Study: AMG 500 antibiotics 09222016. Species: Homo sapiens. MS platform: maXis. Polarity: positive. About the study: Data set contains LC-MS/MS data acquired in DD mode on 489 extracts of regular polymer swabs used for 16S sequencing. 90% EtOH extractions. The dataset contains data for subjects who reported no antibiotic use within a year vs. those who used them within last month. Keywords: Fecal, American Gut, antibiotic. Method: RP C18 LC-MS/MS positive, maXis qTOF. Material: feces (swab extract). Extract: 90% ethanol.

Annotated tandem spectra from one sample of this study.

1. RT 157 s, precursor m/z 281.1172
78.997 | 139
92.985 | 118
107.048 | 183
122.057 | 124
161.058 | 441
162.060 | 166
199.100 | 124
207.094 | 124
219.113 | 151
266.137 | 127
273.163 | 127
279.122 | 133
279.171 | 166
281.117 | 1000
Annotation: No annotation.

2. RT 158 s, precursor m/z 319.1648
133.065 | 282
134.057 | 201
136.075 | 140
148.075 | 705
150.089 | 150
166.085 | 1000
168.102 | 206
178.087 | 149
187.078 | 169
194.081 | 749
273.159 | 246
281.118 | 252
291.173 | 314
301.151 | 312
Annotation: Likely formula C17H22N2O4 ([M+H]+, ion C17H23N2O4+).
Peaks: m/z 133.065 C9H9O+ | m/z 136.075 C8H10NO+ | m/z 148.075 C9H10NO+ | m/z 166.085 C9H12NO2+ | m/z 168.102 C9H14NO2+ | m/z 178.087 C10H12NO2+ | m/z 194.081 C10H12NO3+ | m/z 273.159 C16H21N2O2+ (CH2O2 lost)

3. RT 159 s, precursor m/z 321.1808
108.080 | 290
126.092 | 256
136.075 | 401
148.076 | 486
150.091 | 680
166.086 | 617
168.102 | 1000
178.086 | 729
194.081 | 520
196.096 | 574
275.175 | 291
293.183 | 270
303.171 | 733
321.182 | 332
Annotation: Likely formula C17H24N2O4 ([M+H]+, ion C17H25N2O4+).
Peaks: m/z 108.080 C7H10N+ | m/z 126.092 C7H12NO+ | m/z 136.075 C8H10NO+ | m/z 148.076 C9H10NO+ | m/z 150.091 C9H12NO+ | m/z 166.086 C9H12NO2+ | m/z 168.102 C9H14NO2+ | m/z 178.086 C10H12NO2+ | m/z 194.081 C10H12NO3+ | m/z 196.096 C10H14NO3+ | m/z 275.175 C16H23N2O2+ (CH2O2 lost) | m/z 303.171 C17H23N2O3+ (H2O lost) | m/z 321.182 C17H25N2O4+ (precursor)

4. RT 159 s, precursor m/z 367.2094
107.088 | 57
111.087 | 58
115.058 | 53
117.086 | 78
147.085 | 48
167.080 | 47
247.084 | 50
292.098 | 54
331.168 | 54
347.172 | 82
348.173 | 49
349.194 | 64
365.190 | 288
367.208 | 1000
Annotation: No annotation.

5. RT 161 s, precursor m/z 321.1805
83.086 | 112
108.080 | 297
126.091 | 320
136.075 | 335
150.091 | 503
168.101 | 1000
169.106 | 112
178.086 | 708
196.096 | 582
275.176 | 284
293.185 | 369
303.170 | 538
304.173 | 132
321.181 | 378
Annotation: Likely formula C17H24N2O4 ([M+H]+, ion C17H25N2O4+).
Peaks: m/z 83.086 C6H11+ | m/z 108.080 C7H10N+ | m/z 126.091 C7H12NO+ | m/z 136.075 C8H10NO+ | m/z 150.091 C9H12NO+ | m/z 168.101 C9H14NO2+ | m/z 178.086 C10H12NO2+ | m/z 196.096 C10H14NO3+ | m/z 293.185 C16H25N2O3+ (CO lost) | m/z 303.170 C17H23N2O3+ (H2O lost) | m/z 321.181 C17H25N2O4+ (precursor)

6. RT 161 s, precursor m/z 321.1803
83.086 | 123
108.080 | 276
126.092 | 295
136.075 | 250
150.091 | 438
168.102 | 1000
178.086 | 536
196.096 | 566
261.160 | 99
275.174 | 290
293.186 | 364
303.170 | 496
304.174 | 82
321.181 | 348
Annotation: Likely formula C17H24N2O4 ([M+H]+, ion C17H25N2O4+).
Peaks: m/z 83.086 C6H11+ | m/z 108.080 C7H10N+ | m/z 126.092 C7H12NO+ | m/z 136.075 C8H10NO+ | m/z 150.091 C9H12NO+ | m/z 168.102 C9H14NO2+ | m/z 178.086 C10H12NO2+ | m/z 196.096 C10H14NO3+ | m/z 261.160 C15H21N2O2+ (C2H4O2 lost) | m/z 275.174 C16H23N2O2+ (CH2O2 lost) | m/z 293.186 C16H25N2O3+ (CO lost) | m/z 303.170 C17H23N2O3+ (H2O lost) | m/z 321.181 C17H25N2O4+ (precursor)

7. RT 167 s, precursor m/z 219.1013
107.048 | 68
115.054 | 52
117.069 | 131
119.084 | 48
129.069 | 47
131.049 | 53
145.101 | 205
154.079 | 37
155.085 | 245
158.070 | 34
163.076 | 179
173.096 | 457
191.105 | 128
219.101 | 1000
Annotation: Ion formula C13H15O3+; adduct and structure open.
Peaks: m/z 115.054 C9H7+ | m/z 117.069 C9H9+ | m/z 129.069 C10H9+ (C3H6O3 lost) | m/z 131.049 C9H7O+ (C4H8O2 lost) | m/z 145.101 C11H13+ (C2H2O3 lost) | m/z 155.085 C12H11+ (CH2O2 + H2O lost) | m/z 163.076 C10H11O2+ (C3H4O lost) | m/z 173.096 C12H13O+ (CH2O2 lost) | m/z 191.105 C12H15O2+ (CO lost) | m/z 219.101 C13H15O3+ (precursor)

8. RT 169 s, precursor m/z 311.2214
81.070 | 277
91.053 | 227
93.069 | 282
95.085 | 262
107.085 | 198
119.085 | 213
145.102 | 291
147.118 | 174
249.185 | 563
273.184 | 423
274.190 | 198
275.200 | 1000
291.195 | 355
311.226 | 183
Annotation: Ion formula C18H31O4+; adduct and structure open.
Peaks: m/z 81.070 C6H9+ | m/z 93.069 C7H9+ | m/z 95.085 C7H11+ | m/z 107.085 C8H11+ | m/z 119.085 C9H11+ | m/z 145.102 C11H13+ | m/z 249.185 C16H25O2+ (C2H6O2 lost) | m/z 275.200 C18H27O2+ (2 H2O lost)

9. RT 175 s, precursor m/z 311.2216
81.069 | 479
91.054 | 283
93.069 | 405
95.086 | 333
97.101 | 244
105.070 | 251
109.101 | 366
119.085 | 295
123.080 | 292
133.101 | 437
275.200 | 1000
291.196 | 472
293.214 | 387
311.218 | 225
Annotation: Ion formula C18H31O4+; adduct and structure open.
Peaks: m/z 81.069 C6H9+ | m/z 91.054 C7H7+ | m/z 93.069 C7H9+ | m/z 95.086 C7H11+ | m/z 97.101 C7H13+ | m/z 105.070 C8H9+ | m/z 109.101 C8H13+ | m/z 119.085 C9H11+ | m/z 123.080 C8H11O+ | m/z 133.101 C10H13+ | m/z 275.200 C18H27O2+ (2 H2O lost) | m/z 311.218 C18H31O4+ (precursor)

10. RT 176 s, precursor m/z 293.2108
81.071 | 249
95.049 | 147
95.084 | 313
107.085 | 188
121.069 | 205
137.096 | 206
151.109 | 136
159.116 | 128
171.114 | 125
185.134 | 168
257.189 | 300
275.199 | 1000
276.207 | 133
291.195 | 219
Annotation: Ion formula C18H29O3+; adduct and structure open.
Peaks: m/z 81.071 C6H9+ | m/z 95.049 C6H7O+ | m/z 107.085 C8H11+ | m/z 137.096 C9H13O+ | m/z 159.116 C12H15+ | m/z 257.189 C18H25O+ (2 H2O lost) | m/z 275.199 C18H27O2+ (H2O lost) | m/z 276.207 C18H28O2+•

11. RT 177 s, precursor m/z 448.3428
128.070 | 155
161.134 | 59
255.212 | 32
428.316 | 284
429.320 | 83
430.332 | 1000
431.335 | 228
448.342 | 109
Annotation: Ion formula C27H46NO4+; adduct and structure open. Likely class: Steroids and steroid derivatives.
Peaks: m/z 128.070 C6H10NO2+ | m/z 430.332 C27H44NO3+ (H2O lost) | m/z 448.342 C27H46NO4+ (precursor)

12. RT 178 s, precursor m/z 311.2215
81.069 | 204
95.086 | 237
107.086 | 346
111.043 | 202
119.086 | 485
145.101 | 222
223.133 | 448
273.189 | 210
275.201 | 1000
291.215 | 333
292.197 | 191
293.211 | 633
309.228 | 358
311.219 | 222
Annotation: Ion formula C18H31O4+; adduct and structure open.
Peaks: m/z 81.069 C6H9+ | m/z 95.086 C7H11+ | m/z 107.086 C8H11+ | m/z 111.043 C6H7O2+ | m/z 119.086 C9H11+ | m/z 145.101 C11H13+ | m/z 275.201 C18H27O2+ (2 H2O lost) | m/z 293.211 C18H29O3+ (H2O lost) | m/z 311.219 C18H31O4+ (precursor)

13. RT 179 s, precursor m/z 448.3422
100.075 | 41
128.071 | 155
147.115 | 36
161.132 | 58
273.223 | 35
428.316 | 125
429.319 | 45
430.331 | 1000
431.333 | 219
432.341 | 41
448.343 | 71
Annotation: Ion formula C27H46NO4+; adduct and structure open. Likely class: Steroids and steroid derivatives.
Peaks: m/z 100.075 C5H10NO+ | m/z 128.071 C6H10NO2+ | m/z 161.132 C12H17+ | m/z 430.331 C27H44NO3+ (H2O lost)

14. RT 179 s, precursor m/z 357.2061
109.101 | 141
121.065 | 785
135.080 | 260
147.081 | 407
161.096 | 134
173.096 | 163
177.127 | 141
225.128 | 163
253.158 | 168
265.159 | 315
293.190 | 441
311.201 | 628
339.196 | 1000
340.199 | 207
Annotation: Ion formula C22H29O4+; adduct and structure open.
Peaks: m/z 109.101 C8H13+ | m/z 121.065 C8H9O+ | m/z 135.080 C9H11O+ | m/z 147.081 C10H11O+ | m/z 161.096 C11H13O+ | m/z 173.096 C12H13O+ | m/z 177.127 C12H17O+ | m/z 225.128 C16H17O+ | m/z 253.158 C18H21O+ | m/z 265.159 C19H21O+ (C3H8O3 lost) | m/z 293.190 C21H25O+ (CH2O2 + H2O lost) | m/z 311.201 C21H27O2+ (CH2O2 lost) | m/z 339.196 C22H27O3+ (H2O lost)

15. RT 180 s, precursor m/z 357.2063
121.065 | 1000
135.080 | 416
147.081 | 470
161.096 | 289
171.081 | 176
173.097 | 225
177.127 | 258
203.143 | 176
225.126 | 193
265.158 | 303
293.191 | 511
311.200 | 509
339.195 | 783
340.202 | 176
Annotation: Likely formula C22H28O4 ([M+H]+, ion C22H29O4+). Likely class: Steroids and steroid derivatives.
Possible structures for C22H28O4 [M+H]+ (probability): CC(C(=O)O)C1CCC2C3CCC4=CC(=O)C=CC4(C)C3C(=O)CC12C, p=8% | CC1CC2C3CCC4=CC(=O)C=CC4(C)C3CCC2(C)C1C(=O)C(=O)O, p=5% | CC(C(=O)O)C1CCC2C3CCC4=CC(=O)C=CC4(C)C3CC(=O)C12C (in silico), p=5% | CC1CC2C3CCC4=CC(=O)C=CC4(C)C34OC4CC2(C)C1C(=O)CO, p=4% | not listed, p=78%
Peaks: m/z 121.065 C8H9O+ | m/z 135.080 C9H11O+ | m/z 147.081 C10H11O+ | m/z 161.096 C11H13O+ | m/z 177.127 C12H17O+ | m/z 203.143 C14H19O+ | m/z 225.126 C16H17O+ | m/z 265.158 C19H21O+ (C3H8O3 lost) | m/z 311.200 C21H27O2+ (CH2O2 lost) | m/z 339.195 C22H27O3+ (H2O lost) | m/z 340.202 C22H28O3+•

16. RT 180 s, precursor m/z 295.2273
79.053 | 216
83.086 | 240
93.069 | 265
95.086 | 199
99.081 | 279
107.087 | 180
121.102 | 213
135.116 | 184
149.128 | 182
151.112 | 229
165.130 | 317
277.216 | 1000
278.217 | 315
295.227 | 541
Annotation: Ion formula C18H31O3+; adduct and structure open.
Peaks: m/z 79.053 C6H7+ | m/z 83.086 C6H11+ | m/z 93.069 C7H9+ | m/z 95.086 C7H11+ | m/z 99.081 C6H11O+ | m/z 135.116 C10H15+ | m/z 151.112 C10H15O+ | m/z 277.216 C18H29O2+ (H2O lost) | m/z 295.227 C18H31O3+ (precursor)

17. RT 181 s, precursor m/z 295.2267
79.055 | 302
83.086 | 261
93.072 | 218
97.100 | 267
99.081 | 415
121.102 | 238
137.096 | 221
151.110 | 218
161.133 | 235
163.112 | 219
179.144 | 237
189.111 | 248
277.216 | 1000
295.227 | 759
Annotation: Ion formula C18H31O3+; adduct and structure open.
Peaks: m/z 79.055 C6H7+ | m/z 83.086 C6H11+ | m/z 97.100 C7H13+ | m/z 99.081 C6H11O+ | m/z 137.096 C9H13O+ | m/z 163.112 C11H15O+ | m/z 277.216 C18H29O2+ (H2O lost) | m/z 295.227 C18H31O3+ (precursor)

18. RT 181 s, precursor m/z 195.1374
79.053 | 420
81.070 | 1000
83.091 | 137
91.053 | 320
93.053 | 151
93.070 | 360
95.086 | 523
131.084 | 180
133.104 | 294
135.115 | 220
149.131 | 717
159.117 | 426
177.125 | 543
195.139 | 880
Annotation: Ion formula C12H19O2+; adduct and structure open.
Peaks: m/z 79.053 C6H7+ | m/z 81.070 C6H9+ | m/z 93.070 C7H9+ | m/z 95.086 C7H11+ | m/z 149.131 C11H17+ (CH2O2 lost) | m/z 159.117 C12H15+ (2 H2O lost) | m/z 195.139 C12H19O2+ (precursor)

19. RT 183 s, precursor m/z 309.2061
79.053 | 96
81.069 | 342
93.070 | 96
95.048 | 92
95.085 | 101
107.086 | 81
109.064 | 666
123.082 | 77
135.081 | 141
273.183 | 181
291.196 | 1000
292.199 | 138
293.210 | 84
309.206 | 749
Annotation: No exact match. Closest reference: FA 18:2;O3 ([M+H-2H2O]+ 293.2111), shifted by +15.9949 (+O). Ion formula C18H29O4+. The link is tentative.
Peaks: m/z 81.069 C6H9+ | m/z 93.070 C7H9+ | m/z 95.048 C6H7O+ | m/z 95.085 C7H11+ | m/z 107.086 C8H11+ | m/z 109.064 C7H9O+ | m/z 135.081 C9H11O+ | m/z 273.183 C18H25O2+ (2 H2O lost) | m/z 291.196 C18H27O3+ (H2O lost) | m/z 309.206 C18H29O4+ (precursor)

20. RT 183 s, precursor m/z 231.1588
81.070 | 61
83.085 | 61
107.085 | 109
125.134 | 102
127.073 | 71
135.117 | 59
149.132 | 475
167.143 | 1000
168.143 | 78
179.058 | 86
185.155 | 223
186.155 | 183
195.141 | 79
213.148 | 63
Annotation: Ion formula C12H23O4+; adduct and structure open.
Peaks: m/z 81.070 C6H9+ | m/z 83.085 C6H11+ | m/z 107.085 C8H11+ | m/z 135.117 C10H15+ (C2H8O4 lost) | m/z 149.132 C11H17+ (CH6O4 lost) | m/z 167.143 C11H19O+ (CH2O2 + H2O lost) | m/z 213.148 C12H21O3+ (H2O lost)

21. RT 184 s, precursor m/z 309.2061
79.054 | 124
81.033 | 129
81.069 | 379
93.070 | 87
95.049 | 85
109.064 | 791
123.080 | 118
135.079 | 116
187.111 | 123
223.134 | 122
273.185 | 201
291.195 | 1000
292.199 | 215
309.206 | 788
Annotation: Ion formula C18H29O4+; adduct and structure open.
Peaks: m/z 79.054 C6H7+ | m/z 81.033 C5H5O+ | m/z 81.069 C6H9+ | m/z 93.070 C7H9+ | m/z 95.049 C6H7O+ | m/z 109.064 C7H9O+ | m/z 123.080 C8H11O+ | m/z 135.079 C9H11O+ | m/z 273.185 C18H25O2+ (2 H2O lost) | m/z 291.195 C18H27O3+ (H2O lost) | m/z 309.206 C18H29O4+ (precursor)

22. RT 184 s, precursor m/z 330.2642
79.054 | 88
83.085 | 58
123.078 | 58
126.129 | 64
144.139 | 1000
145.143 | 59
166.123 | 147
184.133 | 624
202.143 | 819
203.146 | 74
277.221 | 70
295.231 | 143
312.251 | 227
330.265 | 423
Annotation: Ion formula C18H36NO4+; adduct and structure open.
Peaks: m/z 79.054 C6H7+ | m/z 83.085 C6H11+ | m/z 144.139 C8H18NO+ | m/z 166.123 C10H16NO+ | m/z 184.133 C10H18NO2+ | m/z 202.143 C10H20NO3+ | m/z 312.251 C18H34NO3+ (H2O lost) | m/z 330.265 C18H36NO4+ (precursor)

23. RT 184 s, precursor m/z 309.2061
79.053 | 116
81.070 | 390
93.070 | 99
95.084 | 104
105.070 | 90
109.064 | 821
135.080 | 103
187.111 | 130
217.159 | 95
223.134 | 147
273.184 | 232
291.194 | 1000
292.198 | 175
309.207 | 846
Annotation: Ion formula C18H29O4+; adduct and structure open.
Peaks: m/z 79.053 C6H7+ | m/z 81.070 C6H9+ | m/z 93.070 C7H9+ | m/z 95.084 C7H11+ | m/z 105.070 C8H9+ | m/z 109.064 C7H9O+ | m/z 135.080 C9H11O+ | m/z 273.184 C18H25O2+ (2 H2O lost) | m/z 291.194 C18H27O3+ (H2O lost) | m/z 309.207 C18H29O4+ (precursor)

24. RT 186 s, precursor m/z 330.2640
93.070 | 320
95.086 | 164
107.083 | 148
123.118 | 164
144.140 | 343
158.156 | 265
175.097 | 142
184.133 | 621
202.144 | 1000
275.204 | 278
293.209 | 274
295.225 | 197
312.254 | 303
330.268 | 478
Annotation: Ion formula C18H36NO4+; adduct and structure open.
Peaks: m/z 93.070 C7H9+ | m/z 95.086 C7H11+ | m/z 175.097 C8H15O4+ | m/z 184.133 C10H18NO2+ | m/z 202.144 C10H20NO3+ | m/z 295.225 C18H31O3+ (H2O + NH3 lost) | m/z 312.254 C18H34NO3+ (H2O lost)

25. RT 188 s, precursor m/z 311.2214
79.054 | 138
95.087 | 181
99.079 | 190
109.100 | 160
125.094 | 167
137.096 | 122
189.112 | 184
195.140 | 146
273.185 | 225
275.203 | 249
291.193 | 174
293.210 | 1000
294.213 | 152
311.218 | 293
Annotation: Ion formula C18H31O4+; adduct and structure open.
Peaks: m/z 79.054 C6H7+ | m/z 109.100 C8H13+ | m/z 137.096 C9H13O+ | m/z 189.112 C9H17O4+ | m/z 293.210 C18H29O3+ (H2O lost) | m/z 311.218 C18H31O4+ (precursor)

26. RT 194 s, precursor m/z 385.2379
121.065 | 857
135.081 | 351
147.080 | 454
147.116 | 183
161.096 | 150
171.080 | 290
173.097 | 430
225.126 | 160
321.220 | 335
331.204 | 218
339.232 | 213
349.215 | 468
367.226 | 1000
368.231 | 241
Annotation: Likely formula C24H32O4 ([M+H]+, ion C24H33O4+).
Possible structures for C24H32O4 [M+H]+ (probability): CC(CCC(=O)O)C1CCC2C3CCC4=CC(=O)C=CC4(C)C3CC(=O)C12C, p=29% | CC12C=CC(=O)C=C1CCC1C2CCC2(C)C1C1CCC1C2(O)CCC(=O)O, p=7% | not listed, p=64%
Peaks: m/z 121.065 C8H9O+ | m/z 135.081 C9H11O+ | m/z 147.080 C10H11O+ | m/z 147.116 C11H15+ | m/z 161.096 C11H13O+ | m/z 171.080 C12H11O+ | m/z 225.126 C16H17O+ | m/z 321.220 C23H29O+ (CH2O2 + H2O lost) | m/z 331.204 C24H27O+ (3 H2O lost) | m/z 339.232 C23H31O2+ (CH2O2 lost) | m/z 349.215 C24H29O2+ (2 H2O lost) | m/z 367.226 C24H31O3+ (H2O lost)

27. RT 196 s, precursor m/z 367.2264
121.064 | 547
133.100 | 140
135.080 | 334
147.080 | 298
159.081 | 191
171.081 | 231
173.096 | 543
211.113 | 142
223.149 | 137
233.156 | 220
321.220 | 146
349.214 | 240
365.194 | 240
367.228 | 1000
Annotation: Ion formula C24H31O3+; adduct and structure open. Likely class: Steroids and steroid derivatives.
Peaks: m/z 121.064 C8H9O+ | m/z 133.100 C10H13+ | m/z 135.080 C9H11O+ | m/z 147.080 C10H11O+ | m/z 159.081 C11H11O+ | m/z 171.081 C12H11O+ | m/z 173.096 C12H13O+ | m/z 321.220 C23H29O+ (CH2O2 lost) | m/z 349.214 C24H29O2+ (H2O lost) | m/z 367.228 C24H31O3+ (precursor)

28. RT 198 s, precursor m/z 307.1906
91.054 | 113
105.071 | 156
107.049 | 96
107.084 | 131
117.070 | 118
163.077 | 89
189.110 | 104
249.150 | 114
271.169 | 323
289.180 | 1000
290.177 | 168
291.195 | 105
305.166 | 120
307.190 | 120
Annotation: Ion formula C18H27O4+; adduct and structure open.
Peaks: m/z 91.054 C7H7+ | m/z 107.049 C7H7O+ | m/z 117.070 C9H9+ | m/z 271.169 C18H23O2+ (2 H2O lost) | m/z 289.180 C18H25O3+ (H2O lost) | m/z 307.190 C18H27O4+ (precursor)

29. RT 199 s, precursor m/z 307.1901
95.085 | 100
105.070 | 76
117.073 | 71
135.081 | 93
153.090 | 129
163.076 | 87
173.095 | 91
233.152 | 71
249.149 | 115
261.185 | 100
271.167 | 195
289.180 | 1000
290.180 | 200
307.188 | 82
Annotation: Ion formula C18H27O4+; adduct and structure open.
Peaks: m/z 95.085 C7H11+ | m/z 105.070 C8H9+ | m/z 153.090 C9H13O2+ | m/z 173.095 C12H13O+ | m/z 233.152 C15H21O2+ (C3H6O2 lost) | m/z 261.185 C17H25O2+ (CH2O2 lost) | m/z 289.180 C18H25O3+ (H2O lost) | m/z 307.188 C18H27O4+ (precursor)

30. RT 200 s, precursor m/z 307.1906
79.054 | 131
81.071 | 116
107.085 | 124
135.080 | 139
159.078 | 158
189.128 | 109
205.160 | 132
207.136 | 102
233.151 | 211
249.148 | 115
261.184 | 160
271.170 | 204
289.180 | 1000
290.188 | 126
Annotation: Ion formula C18H27O4+; adduct and structure open.
Peaks: m/z 79.054 C6H7+ | m/z 107.085 C8H11+ | m/z 135.080 C9H11O+ | m/z 189.128 C13H17O+ | m/z 249.148 C15H21O3+ (C3H6O lost) | m/z 261.184 C17H25O2+ (CH2O2 lost) | m/z 289.180 C18H25O3+ (H2O lost) | m/z 290.188 C18H26O3+•

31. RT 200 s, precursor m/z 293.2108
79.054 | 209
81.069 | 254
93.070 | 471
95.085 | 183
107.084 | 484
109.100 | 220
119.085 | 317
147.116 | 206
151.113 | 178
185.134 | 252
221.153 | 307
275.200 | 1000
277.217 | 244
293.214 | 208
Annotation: Ion formula C18H29O3+; adduct and structure open.
Peaks: m/z 79.054 C6H7+ | m/z 93.070 C7H9+ | m/z 95.085 C7H11+ | m/z 107.084 C8H11+ | m/z 109.100 C8H13+ | m/z 119.085 C9H11+ | m/z 147.116 C11H15+ | m/z 221.153 C14H21O2+ (C4H8O lost) | m/z 275.200 C18H27O2+ (H2O lost)

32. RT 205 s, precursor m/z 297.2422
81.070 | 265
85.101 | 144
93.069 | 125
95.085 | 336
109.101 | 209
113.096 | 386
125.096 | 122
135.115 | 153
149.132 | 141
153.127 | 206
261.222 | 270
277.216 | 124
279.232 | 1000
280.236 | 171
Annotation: Ion formula C18H33O3+; adduct and structure open.
Peaks: m/z 81.070 C6H9+ | m/z 85.101 C6H13+ | m/z 93.069 C7H9+ | m/z 95.085 C7H11+ | m/z 109.101 C8H13+ | m/z 113.096 C7H13O+ | m/z 125.096 C8H13O+ | m/z 149.132 C11H17+ | m/z 153.127 C10H17O+ | m/z 261.222 C18H29O+ (2 H2O lost) | m/z 279.232 C18H31O2+ (H2O lost)

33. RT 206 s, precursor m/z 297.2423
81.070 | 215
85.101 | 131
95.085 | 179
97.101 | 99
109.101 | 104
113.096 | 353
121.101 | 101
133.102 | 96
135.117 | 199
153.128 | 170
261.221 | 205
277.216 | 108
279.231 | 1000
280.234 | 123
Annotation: Likely formula C18H32O3 ([M+H]+, ion C18H33O3+).
Peaks: m/z 81.070 C6H9+ | m/z 85.101 C6H13+ | m/z 95.085 C7H11+ | m/z 97.101 C7H13+ | m/z 109.101 C8H13+ | m/z 113.096 C7H13O+ | m/z 121.101 C9H13+ | m/z 135.117 C10H15+ | m/z 153.128 C10H17O+ | m/z 261.221 C18H29O+ (2 H2O lost) | m/z 279.231 C18H31O2+ (H2O lost)
